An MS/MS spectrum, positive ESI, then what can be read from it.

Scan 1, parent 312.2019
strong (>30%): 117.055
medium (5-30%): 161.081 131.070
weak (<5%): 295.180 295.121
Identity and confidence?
Ion C13H30NO7+, likely [M+NH4]+ of C13H26O7; structure open. Elutes at 4.6 min.
Peak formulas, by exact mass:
m/z 161.081 C7H13O4+
m/z 131.070 C6H11O3+
m/z 117.055 C5H9O3+

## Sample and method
Source given for the study: Ocean Environmental Samples
Acquired on: Q Exactive
Study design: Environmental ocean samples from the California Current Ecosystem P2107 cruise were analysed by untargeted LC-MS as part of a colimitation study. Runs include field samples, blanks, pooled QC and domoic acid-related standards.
Method: Q Exactive
Data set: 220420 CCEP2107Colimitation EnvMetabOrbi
Tags: Ocean
